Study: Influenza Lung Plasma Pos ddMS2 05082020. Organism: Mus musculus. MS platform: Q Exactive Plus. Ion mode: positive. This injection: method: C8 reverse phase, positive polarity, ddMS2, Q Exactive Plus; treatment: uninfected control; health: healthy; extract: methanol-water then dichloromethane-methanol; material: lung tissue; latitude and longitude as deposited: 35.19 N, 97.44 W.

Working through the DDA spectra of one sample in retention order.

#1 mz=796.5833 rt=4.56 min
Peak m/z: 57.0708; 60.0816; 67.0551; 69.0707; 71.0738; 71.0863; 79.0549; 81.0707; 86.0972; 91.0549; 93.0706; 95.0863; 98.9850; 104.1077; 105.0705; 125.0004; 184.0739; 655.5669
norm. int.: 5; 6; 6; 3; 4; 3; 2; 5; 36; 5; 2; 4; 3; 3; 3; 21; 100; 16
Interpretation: Ion formula C45H83NO8P+; adduct and structure open. Class: Glycerophospholipids. (p = 0.94).
Peak formulas, by exact mass: m/z 655.5669 C43H75O4+ (C2H8NO4P lost); m/z 184.0739 C5H15NO4P+; m/z 125.0004 C2H6O4P+; m/z 95.0863 C7H11+; m/z 91.0549 C7H7+; m/z 86.0972 C5H12N+; m/z 81.0707 C6H9+; m/z 67.0551 C5H7+; m/z 60.0816 C3H10N+; m/z 57.0708 C4H9+

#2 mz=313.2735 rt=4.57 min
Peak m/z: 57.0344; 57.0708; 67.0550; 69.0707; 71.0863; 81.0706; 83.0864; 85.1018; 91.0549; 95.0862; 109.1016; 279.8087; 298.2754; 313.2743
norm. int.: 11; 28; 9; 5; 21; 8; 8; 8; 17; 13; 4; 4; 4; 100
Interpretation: Ion formula C19H37O3+; adduct and structure open. Class: Glycerolipids. (p = 1.00).
Peak formulas, by exact mass: m/z 313.2743 C19H37O3+ precursor; m/z 109.1016 C8H13+; m/z 95.0862 C7H11+; m/z 91.0549 C7H7+; m/z 85.1018 C6H13+; m/z 83.0864 C6H11+; m/z 81.0706 C6H9+; m/z 71.0863 C5H11+; m/z 69.0707 C5H9+; m/z 67.0550 C5H7+; m/z 57.0708 C4H9+; m/z 57.0344 C3H5O+

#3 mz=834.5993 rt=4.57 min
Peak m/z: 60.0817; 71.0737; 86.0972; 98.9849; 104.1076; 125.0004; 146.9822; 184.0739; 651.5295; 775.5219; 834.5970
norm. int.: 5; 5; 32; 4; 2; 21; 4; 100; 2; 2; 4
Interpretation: Lipid PC 40:6 (C48H84NO8P, [M+H]+); chains and positions are not fixed. (p = 0.99).
Peak formulas, by exact mass: m/z 834.5970 C48H85NO8P+ precursor; m/z 184.0739 C5H15NO4P+; m/z 125.0004 C2H6O4P+; m/z 86.0972 C5H12N+; m/z 60.0817 C3H10N+
